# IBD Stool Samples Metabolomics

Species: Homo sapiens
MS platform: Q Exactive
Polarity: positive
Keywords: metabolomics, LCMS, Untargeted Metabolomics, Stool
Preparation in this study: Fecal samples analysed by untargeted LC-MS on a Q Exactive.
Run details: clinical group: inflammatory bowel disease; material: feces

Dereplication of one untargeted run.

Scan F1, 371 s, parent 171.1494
[55.0548] 3.13
[69.0702] 2.19
[72.0448] 14.86 C3H6NO+ loss of C6H13N
[72.0811] 7.28 C4H10N+ loss of C5H9NO
[79.0547] 1.77
[83.0857] 4.39 C6H11+ loss of C3H8N2O
[86.0967] 3.61
[88.9528] 6.03
[89.0710] 23.86 C3H9N2O+ loss of C6H10
[95.0855] 5.05 C7H11+ loss of C2H8N2O
[100.1122] 100.00 C6H14N+ loss of C3H5NO
[101.1157] 3.43
[101.8708] 1.97
[104.9668] 1.98
[109.1014] 2.96
[111.0806] 2.63
[111.9120] 2.08
[112.0762] 1.98
[113.0600] 2.80
[116.0709] 1.88
[128.1437] 6.33 C8H18N+ loss of HNCO
[134.9308] 2.48
[171.1493] 27.49 C9H19N2O+ precursor
Assignment: Likely formula C9H18N2O ([M+H]+, ion C9H19N2O+). Estimated probability 0.94.
Chance of each structure for C9H18N2O [M+H]+: 3-amino-N-cyclohexylpropanamide, NCCC(=O)NC1CCCCC1 4%; 1-Cyclohexyl-3-ethylurea, CCNC(=O)NC1CCCCC1 4%; 2-amino-N-cyclohexylpropanamide, CC(N)C(=O)NC1CCCCC1 3%; not listed 89%

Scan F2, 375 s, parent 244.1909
[67.0546] 3.88
[81.0701] 15.19 C6H9+ loss of C7H17NO3
[83.0858] 10.61 C6H11+ loss of C7H15NO3
[86.0600] 3.34
[90.9769] 5.60
[95.0858] 11.85 C7H11+ loss of C6H15NO3
[97.1014] 7.48 C7H13+ loss of C6H13NO3
[107.0858] 8.50 C8H11+ loss of C5H15NO3
[107.9669] 21.79
[109.0652] 4.76 C7H9O+ loss of C6H17NO2
[111.0807] 6.34 C7H11O+ loss of C6H15NO2
[113.0598] 3.59
[121.1017] 5.26 C9H13+ loss of C4H13NO3
[123.0810] 3.41
[135.1175] 3.70
[162.9071] 3.62
[163.1484] 20.90 C12H19+ loss of CH7NO3
[164.1521] 2.78
[166.8283] 2.76
[169.0862] 4.59
[173.1331] 6.01 C13H17+ loss of H9NO3
[180.1750] 29.86 C12H22N+ loss of CH2O2 + H2O
[181.1592] 7.81 C12H21O+ loss of CH5NO2
[198.1861] 4.37 C12H24NO+ loss of CH2O2
[208.1705] 9.93 C13H22NO+ loss of 2 H2O
[226.1803] 100.00 C13H24NO2+ loss of H2O
[227.1654] 3.50
[227.1837] 15.65
Assignment: Likely formula C13H25NO3 ([M+H]+, ion C13H26NO3+). Likely class: Fatty Acyls. Estimated probability 0.95.
Chance of each structure for C13H25NO3 [M+H]+: 13-amino-13-oxotridecanoic acid, NC(=O)CCCCCCCCCCCC(=O)O (in silico) 21%; not listed 79%

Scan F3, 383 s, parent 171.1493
[55.0548] 2.80
[56.0479] 1.74
[60.0449] 2.56
[63.0563] 1.90
[69.0703] 3.11
[71.0495] 2.21
[72.0448] 12.93 C3H6NO+ loss of C6H13N
[72.0811] 10.52 C4H10N+ loss of C5H9NO
[74.0602] 2.93
[83.0857] 3.96
[86.0966] 5.29 C5H12N+ loss of C4H7NO
[89.0711] 20.35 C3H9N2O+ loss of C6H10
[93.0700] 3.94
[95.0856] 4.40 C7H11+ loss of C2H8N2O
[100.1122] 100.00 C6H14N+ loss of C3H5NO
[101.1156] 5.94
[107.0857] 3.30
[109.1013] 3.93
[111.0808] 3.56
[126.0915] 3.20
[128.1437] 8.97 C8H18N+ loss of HNCO
[131.0907] 2.07
[149.9406] 2.53
[171.1494] 25.49 C9H19N2O+ precursor
Assignment: Likely formula C9H18N2O ([M+H]+, ion C9H19N2O+). Estimated probability 0.93.
Chance of each structure for C9H18N2O [M+H]+: 3-amino-N-cyclohexylpropanamide, NCCC(=O)NC1CCCCC1 4%; 1-Cyclohexyl-3-ethylurea, CCNC(=O)NC1CCCCC1 4%; 2-amino-N-cyclohexylpropanamide, CC(N)C(=O)NC1CCCCC1 3%; not listed 89%

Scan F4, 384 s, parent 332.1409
[54.0131] 3.11
[57.0704] 4.21 C4H9+
[63.0177] 3.50
[89.0598] 9.81
[97.0646] 3.67 C6H9O+
[101.0599] 5.26 C5H9O2+
[128.9539] 10.69
[151.0965] 4.72
[169.0854] 4.47 C9H13O3+ loss of C8H6FN3
[184.8888] 4.80
[245.1090] 5.25 C14H14FN2O+ loss of C3H5NO2
[288.1512] 13.94 C16H19FN3O+ loss of CO2
[332.1407] 100.00 C17H19FN3O3+ precursor
Assignment: Likely formula C17H18FN3O3 ([M+H]+, ion C17H19FN3O3+). Likely class: Quinolines and derivatives. Estimated probability 0.95.

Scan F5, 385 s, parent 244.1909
[57.0704] 5.33 C4H9+ loss of C9H17NO3
[69.0702] 7.04 C5H9+ loss of C8H17NO3
[71.0859] 3.83
[81.0701] 12.32 C6H9+ loss of C7H17NO3
[83.0858] 9.78 C6H11+ loss of C7H15NO3
[93.0701] 4.17 C7H9+ loss of C6H17NO3
[95.0856] 11.71 C7H11+ loss of C6H15NO3
[97.0650] 4.33 C6H9O+ loss of C7H17NO2
[97.1012] 7.92 C7H13+ loss of C6H13NO3
[107.9669] 23.52
[109.0650] 5.55 C7H9O+ loss of C6H17NO2
[109.1013] 4.35 C8H13+ loss of C5H13NO3
[114.0919] 3.55
[121.1014] 9.91 C9H13+ loss of C4H13NO3
[123.0808] 3.85
[135.1171] 5.91 C10H15+ loss of C3H11NO3
[162.9071] 8.16
[163.1484] 15.21 C12H19+ loss of CH7NO3
[169.0861] 5.80
[173.1331] 5.30 C13H17+ loss of H9NO3
[180.1749] 31.27 C12H22N+ loss of CH2O2 + H2O
[181.1589] 8.33 C12H21O+ loss of CH5NO2
[184.8891] 6.37
[198.1860] 7.07 C12H24NO+ loss of CH2O2
[208.1701] 8.31 C13H22NO+ loss of 2 H2O
[226.1803] 100.00 C13H24NO2+ loss of H2O
[227.1652] 3.54
[227.1837] 17.57
Assignment: Likely formula C13H25NO3 ([M+H]+, ion C13H26NO3+). Likely class: Fatty Acyls. Estimated probability 0.95.
Chance of each structure for C13H25NO3 [M+H]+: 13-amino-13-oxotridecanoic acid, NC(=O)CCCCCCCCCCCC(=O)O (in silico) 13%; N-Undecanoylglycine, CCCCCCCCCCC(=O)NCC(=O)O 5%; not listed 82%

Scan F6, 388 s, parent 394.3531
[50.0346] 6.26
[57.0704] 12.45 C4H9+
[69.0703] 30.98 C5H9+
[81.0701] 25.49 C6H9+
[89.0598] 100.00
[97.0648] 8.65 C6H9O+
[97.1013] 6.91 C7H13+
[133.0862] 42.46
[149.0238] 12.45
[177.1125] 16.92
[195.1233] 82.18 C8H19O5+ loss of C13H29N
[196.1266] 16.78
[223.0942] 8.96
[312.8222] 8.11
[394.3476] 15.06
Assignment: Likely formula C21H44O5 ([M+NH4]+, ion C21H48NO5+). Estimated probability 0.94.
Chance of each structure for C21H44O5 [M+NH4]+: 2-[2-[2-(2-tridecoxyethoxy)ethoxy]ethoxy]ethanol, CCCCCCCCCCCCCOCCOCCOCCOCCO 13%; 2-[2-[2-(2-tridecan-7-yloxyethoxy)ethoxy]ethoxy]ethanol, CCCCCCC(CCCCCC)OCCOCCOCCOCCO 6%; CCCCCCCCCCCC(C)OCCOCCOCCOCCO (in silico) 4%; not listed 77%

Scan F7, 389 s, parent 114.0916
[55.0547] 11.48 C4H7+ loss of C2H5NO
[56.0500] 7.37 C3H6N+ loss of C3H6O
[58.0656] 7.13 C3H8N+ loss of C3H4O
[60.0449] 4.46 C2H6NO+ loss of C4H6
[67.0546] 2.29
[68.0498] 3.19 C4H6N+ loss of C2H6O
[69.0451] 5.05
[69.0702] 4.68 C5H9+ loss of CH3NO
[70.0655] 34.40 C4H8N+ loss of C2H4O
[71.0294] 36.57
[72.0281] 3.55
[72.0811] 60.06 C4H10N+ loss of C2H2O
[72.9375] 2.81
[73.0764] 16.28
[74.0967] 15.69
[79.0544] 5.58 C6H7+ loss of H2O + NH3
[80.0346] 6.05
[83.0605] 12.61
[86.0601] 2.37
[86.0840] 4.96
[91.0007] 4.83
[96.0808] 26.44 C6H10N+ loss of H2O
[97.0649] 5.67 C6H9O+ loss of NH3
[97.0760] 2.72
[98.0964] 6.38
[99.0057] 3.00
[100.0245] 2.41
[114.0916] 100.00 C6H12NO+ precursor
Assignment: Ion formula C6H12NO+; adduct and structure open. Estimated probability 1.00.

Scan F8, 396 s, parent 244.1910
[55.0548] 6.76 C4H7+ loss of C9H19NO3
[57.0704] 4.21 C4H9+ loss of C9H17NO3
[69.0702] 4.62 C5H9+ loss of C8H17NO3
[81.0701] 12.52 C6H9+ loss of C7H17NO3
[83.0857] 10.16 C6H11+ loss of C7H15NO3
[90.9767] 7.53
[93.0700] 5.87 C7H9+ loss of C6H17NO3
[95.0856] 11.58 C7H11+ loss of C6H15NO3
[97.0649] 4.69 C6H9O+ loss of C7H17NO2
[97.1014] 5.92 C7H13+ loss of C6H13NO3
[107.0857] 7.31 C8H11+ loss of C5H15NO3
[107.9670] 13.01
[109.0651] 4.69 C7H9O+ loss of C6H17NO2
[121.1015] 7.93 C9H13+ loss of C4H13NO3
[123.0807] 6.60 C8H11O+ loss of C5H15NO2
[135.1172] 4.36 C10H15+ loss of C3H11NO3
[162.9072] 9.64
[163.1484] 18.32 C12H19+ loss of CH7NO3
[169.0861] 7.04
[173.1329] 6.51 C13H17+ loss of H9NO3
[180.1750] 30.81 C12H22N+ loss of CH2O2 + H2O
[181.1591] 6.61 C12H21O+ loss of CH5NO2
[184.8891] 4.80
[198.1860] 5.99 C12H24NO+ loss of CH2O2
[208.1704] 10.74 C13H22NO+ loss of 2 H2O
[226.1804] 100.00 C13H24NO2+ loss of H2O
[227.1638] 3.21
[227.1837] 14.22
Assignment: Likely formula C13H25NO3 ([M+H]+, ion C13H26NO3+). Likely class: Fatty Acyls. Estimated probability 0.95.
Chance of each structure for C13H25NO3 [M+H]+: 13-amino-13-oxotridecanoic acid, NC(=O)CCCCCCCCCCCC(=O)O (in silico) 21%; not listed 79%

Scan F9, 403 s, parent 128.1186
[55.0547] 2.34
[58.0656] 8.22 C3H8N+ loss of C3H6N2
[59.0609] 21.62 C2H7N2+ loss of C4H7N
[60.0449] 10.42
[68.0498] 1.74
[69.0700] 2.19
[70.0655] 49.39 C4H8N+ loss of C2H6N2
[71.0495] 5.75
[71.0689] 1.81
[72.0811] 5.66 C4H10N+ loss of C2H4N2
[82.0653] 7.59 C5H8N+ loss of CH6N2
[83.0606] 6.79 C4H7N2+ loss of C2H7N
[83.0858] 4.03
[84.0809] 6.43 C5H10N+ loss of CH4N2
[85.0399] 1.74
[85.0761] 27.86 C4H9N2+ loss of C2H5N
[86.0603] 5.40
[86.0965] 5.72 C5H12N+ loss of CH2N2
[87.0918] 2.65
[88.0759] 2.92
[91.8886] 2.65
[100.0757] 2.28
[109.0763] 2.04
[111.0558] 1.97
[111.0919] 100.00 C6H11N2+ loss of NH3
[112.0759] 2.31
[112.0953] 10.88
[128.1185] 11.36 C6H14N3+ precursor
Assignment: Ion formula C6H14N3+; adduct and structure open. Estimated probability 1.00.
Chance of each structure for C6H13N3 [M+H]+: 2-(2-methyl-4,5-dihydroimidazol-1-yl)ethanamine, CC1=NCCN1CCN 10%; not listed 90%

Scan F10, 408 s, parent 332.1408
[87.9317] 3.83
[89.0599] 5.67
[97.0648] 4.34 C6H9O+
[99.0443] 4.48 C5H7O2+
[109.0649] 3.71 C7H9O+
[123.0809] 6.61
[128.9540] 4.90
[149.0601] 5.35 C9H9O2+ loss of C8H10FN3O
[155.1288] 4.29
[203.7781] 3.83
[245.1084] 6.03
[248.1411] 3.78
[288.1510] 12.46 C16H19FN3O+ loss of CO2
[291.2001] 4.14
[332.1407] 100.00 C17H19FN3O3+ precursor
Assignment: Likely formula C17H18FN3O3 ([M+H]+, ion C17H19FN3O3+). Likely class: Quinolines and derivatives. Estimated probability 1.00.

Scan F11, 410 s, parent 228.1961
[55.0547] 17.64 C4H7+ loss of C9H19NO2
[67.0546] 32.93 C5H7+ loss of C8H19NO2
[69.0702] 22.52 C5H9+ loss of C8H17NO2
[81.0701] 40.87 C6H9+ loss of C7H17NO2
[83.0857] 42.43 C6H11+ loss of C7H15NO2
[90.9767] 21.77
[93.0699] 12.40 C7H9+ loss of C6H17NO2
[95.0856] 100.00 C7H11+ loss of C6H15NO2
[97.0650] 10.28 C6H9O+ loss of C7H17NO
[97.1014] 20.12 C7H13+ loss of C6H13NO2
[100.1121] 21.19 C6H14N+ loss of C7H12O2
[107.0859] 12.40 C8H11+ loss of C5H15NO2
[109.1014] 66.11 C8H13+ loss of C5H13NO2
[111.0807] 8.83 C7H11O+ loss of C6H15NO
[116.9520] 11.82
[119.0858] 19.31 C9H11+ loss of C4H15NO2
[119.9754] 19.23
[123.0808] 11.24 C8H11O+ loss of C5H15NO
[133.1015] 21.84 C10H13+ loss of C3H13NO2
[137.0965] 8.51
[147.1172] 13.27 C11H15+ loss of C2H11NO2
[149.1325] 8.53 C11H17+ loss of C2H9NO2
[151.1484] 10.05 C11H19+ loss of C2H7NO2
[163.9651] 19.84
[175.1485] 61.67 C13H19+ loss of 2 H2O + NH3
[176.1519] 11.78
[193.1592] 22.75 C13H21O+ loss of H2O + NH3
[228.1961] 11.63 C13H26NO2+ precursor
Assignment: Ion formula C13H26NO2+; adduct and structure open. Likely class: Fatty Acyls. Estimated probability 1.00.

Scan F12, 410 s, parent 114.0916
[54.0344] 6.88 C3H4N+ loss of C3H8O
[55.0547] 13.04 C4H7+ loss of C2H5NO
[56.0500] 16.71 C3H6N+ loss of C3H6O
[58.0656] 8.78 C3H8N+ loss of C3H4O
[59.0371] 10.22
[59.0609] 6.22
[60.0449] 6.41 C2H6NO+ loss of C4H6
[68.0499] 5.41 C4H6N+ loss of C2H6O
[69.0451] 7.17
[69.0703] 4.82 C5H9+ loss of CH3NO
[70.0655] 37.28 C4H8N+ loss of C2H4O
[71.0608] 3.21
[72.0811] 57.23 C4H10N+ loss of C2H2O
[73.0764] 53.52
[74.0604] 4.90 C3H8NO+ loss of C3H4
[74.0967] 19.92
[79.0546] 4.04 C6H7+ loss of H2O + NH3
[83.0606] 49.68
[84.0639] 3.49
[86.0601] 6.07 C4H8NO+ loss of C2H4
[86.0841] 3.63
[95.0605] 11.80
[96.0809] 23.88 C6H10N+ loss of H2O
[97.0650] 7.93 C6H9O+ loss of NH3
[97.0761] 13.46
[97.0843] 3.87
[98.0966] 5.75
[114.0916] 100.00 C6H12NO+ precursor
Assignment: Ion formula C6H12NO+; adduct and structure open. Possibly formed in the source. Estimated probability 0.96.
